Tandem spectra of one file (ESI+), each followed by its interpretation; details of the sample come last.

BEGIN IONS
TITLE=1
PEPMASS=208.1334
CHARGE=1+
208.1334 100 precursor
165.0912 46 C10H13O2+ (C2H5N lost)
120.0809 22 C8H10N+ (C4H8O2 lost)
95.0856 14 C7H11+ (C5H7NO2 lost)
84.9598 12
151.0391 12
124.0735 12
70.0653 12 C4H8N+ (C8H10O2 lost)
167.0703 9
149.0235 9
121.0843 8
166.0846 7
101.0599 6 C5H9O2+ (C7H9N lost)
107.0104 6
108.0445 6 C6H6NO+ (C6H12O lost)
93.0700 6 C7H9+ (C5H9NO2 lost)
143.9969 6
123.0806 6 C8H11O+ (C4H7NO lost)
191.0697 6
121.1012 6 C9H13+ (C3H5NO2 lost)
181.0974 5
122.0965 5 C8H12N+ (C4H6O2 lost)
135.0442 5 C8H7O2+ (C4H11N lost)
149.0963 5 C10H13O+ (C2H5NO lost)
167.0537 5
149.0599 5 C9H9O2+ (C3H9N lost)
137.1201 4
180.1015 4 C10H14NO2+ (C2H4 lost)
END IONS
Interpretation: The ion is C12H18NO2+. Confidence 0.97. It comes off at 0.5 min.

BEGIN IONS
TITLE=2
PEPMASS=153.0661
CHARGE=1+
125.0710 100 C6H9N2O+ (CO lost)
153.0657 84 precursor
109.0761 63 C6H9N2+ (CO2 lost)
136.0394 35 C7H6NO2+ (NH3 lost)
110.0602 30 C6H8NO+ (HNCO lost)
107.0493 25
79.0543 23 C6H7+ (CH2N2O2 lost)
83.0492 11 C5H7O+ (C2H2N2O lost)
135.0441 11
111.0442 9 C6H7O2+ (CH2N2 lost)
107.0856 8
135.0805 8
93.0700 8
111.0804 7
126.0746 5
97.0649 5 C6H9O+ (CN2O lost)
135.0552 5 C7H7N2O+ (H2O lost)
125.0957 5
111.0632 4
81.0336 4 C5H5O+ (C2H4N2O lost)
95.0492 4 C6H7O+ (CH2N2O lost)
55.0182 4
125.0237 4
67.0544 4
130.9821 4
107.0599 4
81.0699 3
97.0285 3
END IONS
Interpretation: C7H9N2O2+; most likely C7H8N2O2 as [M+H]+. No structure assigned. Confidence 0.94. It comes off at 0.6 min.

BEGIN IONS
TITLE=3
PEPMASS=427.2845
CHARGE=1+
367.2632 100 C25H35O2+ (C2H4O2 lost)
349.2527 79 C25H33O+ (C2H6O3 lost)
213.1274 26 C15H17O+
95.0856 20 C7H11+
368.2664 18
321.2569 17 C24H33+ (C3H6O4 lost)
350.2556 15
107.0856 15 C8H11+
214.1060 14
135.1171 13 C10H15+
109.1014 13 C8H13+
81.0700 12 C6H9+
185.1324 11 C14H17+
161.1327 11 C12H17+
121.1013 10 C9H13+
163.1477 10 C12H19+
201.1642 10 C15H21+
133.1011 10 C10H13+
119.0854 9 C9H11+
151.0733 9
427.2836 9 precursor
385.2731 9 C25H37O3+ (C2H2O lost)
149.1328 8 C11H17+
189.1271 8 C13H17O+
147.1167 8 C11H15+
182.1181 7
105.0701 7 C8H9+
93.0698 7 C7H9+
END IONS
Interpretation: The ion is C27H39O4+. Confidence 0.99. It comes off at 0.5 min.

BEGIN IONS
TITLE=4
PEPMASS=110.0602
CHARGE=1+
110.0601 100 precursor
67.0544 12 C5H7+ (HNCO lost)
87.0041 12
82.0652 10 C5H8N+ (CO lost)
65.0058 9
62.9902 8
83.0492 7 C5H7O+ (HCN lost)
55.0546 5 C4H7+ (C2HNO lost)
81.0700 4
63.9980 4
67.0180 4 C4H3O+ (C2H5N lost)
53.0390 3 C4H5+ (C2H3NO lost)
92.0495 3 C6H6N+ (H2O lost)
65.0388 2 C5H5+ (CH3NO lost)
93.0700 2
55.0182 2 C3H3O+ (C3H5N lost)
68.0496 2 C4H6N+ (C2H2O lost)
83.0603 2
81.0336 2 C5H5O+ (CH3N lost)
79.0544 1
93.0336 1 C6H5O+ (NH3 lost)
88.0043 1
96.0093 1
91.0543 1
77.9988 1
94.0526 1
97.0096 1
68.0577 1
END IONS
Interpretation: The ion is C6H8NO+. Confidence 0.93. It comes off at 0.4 min.

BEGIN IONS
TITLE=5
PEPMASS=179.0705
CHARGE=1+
179.0701 100 precursor
161.0599 95 C10H9O2+ (H2O lost)
95.0493 75 C6H7O+ (C4H4O2 lost)
133.0650 64 C9H9O+ (CH2O2 lost)
105.0701 50 C8H9+ (C2H2O3 lost)
135.0442 48 C8H7O2+ (C2H4O lost)
119.0493 37 C8H7O+ (C2H4O2 lost)
107.0493 29 C7H7O+ (C3H4O2 lost)
137.0599 23 C8H9O2+ (C2H2O lost)
120.0447 22
123.0442 20 C7H7O2+ (C3H4O lost)
151.0756 17 C9H11O2+ (CO lost)
162.0913 15
79.0544 14 C6H7+ (C4H4O3 lost)
91.0543 14 C7H7+ (C3H4O3 lost)
134.0966 13
109.0286 8 C6H5O2+ (C4H6O lost)
57.0339 8 C3H5O+ (C7H6O2 lost)
81.0700 8 C6H9+ (C4H2O3 lost)
137.0236 8 C7H5O3+ (C3H6 lost)
58.0655 8
111.0442 8 C6H7O2+ (C4H4O lost)
55.0182 7 C3H3O+ (C7H8O2 lost)
109.0649 7 C7H9O+ (C3H2O2 lost)
124.0098 7
85.0285 7 C4H5O2+ (C6H6O lost)
138.0549 7
56.9651 6
END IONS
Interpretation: C10H11O3+; most likely C10H10O3 as [M+H]+. No structure assigned. Confidence 0.85. It comes off at 0.5 min.

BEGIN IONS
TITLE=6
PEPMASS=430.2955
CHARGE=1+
214.1076 100 C10H16NO4+
412.2849 65 C26H38NO3+ (H2O lost)
170.1177 29 C9H16NO2+ (piece *c1c(O)c(C(C)CC)n(C)c1O)
182.1178 26 C10H16NO2+
394.2741 14 C26H36NO2+ (2 H2O lost)
413.2882 12
161.1327 11 C12H17+
358.2380 11 C22H32NO3+ (piece *C1C=CC2CC(C)CC(C)C2C1C(=O)c1c(O)c(C(C)CC)n(C)c1O)
340.2272 11 C22H30NO2+ (C4H10O2 lost)
430.2950 10 precursor
196.1336 7 C11H18NO2+
196.0967 7 C10H14NO3+ (piece *C(=O)c1c(O)c(C(C)CC)n(C)c1O)
215.1109 7
163.1483 6 C12H19+
316.2270 6 C20H30NO2+ (C6H10O2 lost)
225.1641 5 C17H21+
119.0856 5 C9H11+
213.1638 5 C16H21+
388.2846 5 C24H38NO3+ (C2H2O lost)
384.2908 4 C25H38NO2+ (CH2O2 lost)
243.1746 4 C17H23O+ (C9H17NO3 lost)
261.1852 4 C17H25O2+ (piece *C(=O)C1C2C(C)CC(C)CC2C=CC1C1(C)OC1C)
145.1013 4 C11H13+
355.2143 4
217.1952 3 C16H25+
171.1177 3 C13H15+
105.0701 3 C8H9+
143.0858 3 C11H11+
END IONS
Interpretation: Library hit: CCC(C)c1c(O)c(C(=O)C2C3C(C)CC(C)CC3C=CC2C2(C)OC2C)c(O)n1C; C26H39NO4; [M+H]+. It comes off at 0.4 min.

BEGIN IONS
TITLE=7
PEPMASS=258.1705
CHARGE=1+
240.1597 100 C13H22NO3+ (H2O lost)
144.1021 99 C7H14NO2+ (C6H10O2 lost)
138.1279 59 C9H16N+ (C4H8O4 lost)
208.1335 41 C12H18NO2+ (CH6O2 lost)
194.0792 30
212.0378 28
231.0654 27
165.0912 24 C10H13O2+ (C3H11NO2 lost)
258.1700 17 precursor
74.0601 14 C3H8NO+ (C10H16O3 lost)
126.0915 13 C7H12NO+ (C6H12O3 lost)
101.0598 12 C5H9O2+ (C8H15NO2 lost)
70.0653 11 C4H8N+ (C9H16O4 lost)
197.1175 10 C11H17O3+ (C2H7NO lost)
156.0116 9
167.0553 9
203.0707 9
226.1444 9 C12H20NO3+ (CH4O lost)
121.1014 9 C9H13+ (C4H11NO4 lost)
241.1624 8
127.0391 7 C6H7O3+ (C7H17NO lost)
95.0856 7 C7H11+ (C6H13NO4 lost)
97.0285 7 C5H5O2+ (C8H19NO2 lost)
100.0758 7 C5H10NO+ (C8H14O3 lost)
179.1066 7 C11H15O2+ (C2H9NO2 lost)
213.0078 6
158.0247 6
194.9966 6
END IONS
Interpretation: C13H24NO4+; most likely C13H23NO4 as [M+H]+. No structure assigned. Confidence 0.84. It comes off at 0.6 min.

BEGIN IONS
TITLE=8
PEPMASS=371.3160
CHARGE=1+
147.0653 100 C6H11O4+
129.0547 95 C6H9O3+
101.0599 58 C5H9O2+
111.0442 56 C6H7O2+
71.0856 32 C5H11+
57.0702 23 C4H9+ (piece *CCCC)
175.1194 8
55.0546 8 C4H7+
70.0653 7
83.0492 6 C5H7O+
151.0731 5
148.0688 4
116.0708 3
114.1028 3
154.1225 3
139.0732 3
112.0475 3
130.0583 2
73.0286 2
102.0633 2
163.0728 2
END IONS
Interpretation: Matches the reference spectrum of Di(2-ethylhexyl) adipate. Formula C22H42O4, ion [M+H]+, structure CCCCC(CC)COC(=O)CCCCC(=O)OCC(CC)CCCC. Compound class: Lipids and lipid-like molecules / Fatty Acyls. It comes off at 0.5 min.

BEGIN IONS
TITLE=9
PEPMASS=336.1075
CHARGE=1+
336.1070 100 precursor
99.0442 34 C5H7O2+
124.0395 32 C6H6NO2+
123.0554 29
117.0547 24 C5H9O3+
71.0493 19 C4H7O+
57.0339 12 C3H5O+
95.0493 11 C6H7O+
139.0392 10 C7H7O3+ (C9H11NO4 lost)
121.0285 10 C7H5O2+
97.0285 8 C5H5O2+
59.0495 7 C3H7O+
73.0285 6 C3H5O2+
229.9599 6
84.0809 5 C5H10N+
294.0617 5 C13H12NO7+ (C3H6 lost)
83.0492 5 C5H7O+
257.0811 5 C15H13O4+ (CH5NO3 lost)
111.0441 4 C6H7O2+
81.0336 4 C5H5O+
238.0711 4 C11H12NO5+ (C5H6O2 lost)
318.2177 4
166.0531 4
55.0182 3 C3H3O+
109.0288 3 C6H5O2+
97.0646 3 C6H9O+
289.0532 3
121.0651 3 C8H9O+
END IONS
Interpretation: The ion is C16H18NO7+. Confidence 0.93. It comes off at 0.5 min.

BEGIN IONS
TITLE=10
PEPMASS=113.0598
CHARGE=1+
113.0598 100 precursor
69.0337 51 C4H5O+ (C2H4O lost)
71.0493 48 C4H7O+ (C2H2O lost)
67.0544 38 C5H7+ (CH2O2 lost)
68.0497 28
95.0492 23 C6H7O+ (H2O lost)
70.0289 19
85.0649 11 C5H9O+ (CO lost)
72.9372 11
96.0081 11
96.0808 7
90.9478 7
57.0339 4 C3H5O+ (C3H4O lost)
57.0702 4 C4H9+ (C2O2 lost)
69.0701 4 C5H9+ (CO2 lost)
70.0653 3
79.0543 3
95.0856 3
85.0286 3 C4H5O2+ (C2H4 lost)
65.0388 3 C5H5+ (CH4O2 lost)
86.0602 2
95.0130 2
55.0183 2 C3H3O+ (C3H6O lost)
94.0289 2
53.0027 2 C3HO+ (C3H8O lost)
84.0809 2
83.0493 2
108.9583 2
END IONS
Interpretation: The ion is C6H9O2+. Confidence 1.00. It comes off at 0.6 min.
Possible structures for C6H10O3 [M+H-H2O]+ (probability): (Hydroxyethyl)methacrylate, C=C(C)C(=O)OCCO (0.14); not listed (0.86)

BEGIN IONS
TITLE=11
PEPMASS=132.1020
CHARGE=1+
86.0965 100 C5H12N+ (CH2O2 lost)
105.0700 28
69.0701 16 C5H9+ (CH5NO2 lost)
103.0544 10
71.0493 7 C4H7O+ (C2H7NO lost)
132.1020 5 precursor
72.0809 5 C4H10N+ (C2H4O2 lost)
87.0998 4
113.0597 4
91.0543 3
104.0577 3
56.9652 2
79.0544 2
70.0733 2
57.0338 2
109.0048 2
END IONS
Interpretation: The ion is C6H14NO2+. Class: Carboxylic acids and derivatives. May be an in-source fragment. Confidence 1.00. It comes off at 0.5 min.

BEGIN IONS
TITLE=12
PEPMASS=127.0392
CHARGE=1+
127.0392 100 precursor
81.0336 46 C5H5O+ (CH2O2 lost)
109.0286 41 C6H5O2+ (H2O lost)
81.0700 29
109.0649 15
85.0649 8
57.0339 7 C3H5O+ (C3H2O2 lost)
108.0445 6
53.0390 5 C4H5+ (C2H2O3 lost)
67.0544 5
82.0653 5
79.0543 4
85.0510 4
85.0285 3 C4H5O2+ (C2H2O lost)
99.0442 3 C5H7O2+ (CO lost)
83.0492 3 C5H7O+ (CO2 lost)
71.0493 3 C4H7O+ (C2O2 lost)
55.0546 2 C4H7+ (C2O3 lost)
110.0319 2
110.0601 2
82.0369 2
95.0492 2
99.0806 2
84.0445 2
82.0730 2
100.0758 2
70.0653 1
80.0496 1
END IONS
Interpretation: The ion is C6H7O3+. Confidence 1.00. It comes off at 0.6 min.

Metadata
MS platform: Q Exactive
Preparation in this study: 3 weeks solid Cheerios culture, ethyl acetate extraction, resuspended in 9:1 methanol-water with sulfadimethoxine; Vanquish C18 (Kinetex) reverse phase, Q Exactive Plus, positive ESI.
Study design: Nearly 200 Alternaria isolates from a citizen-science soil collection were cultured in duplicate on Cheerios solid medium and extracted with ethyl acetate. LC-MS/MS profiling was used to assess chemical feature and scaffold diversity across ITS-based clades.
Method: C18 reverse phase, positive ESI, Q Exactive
Run type: pooled QC
Dataset: Chemical and Genetic Fungal Diversity
Repository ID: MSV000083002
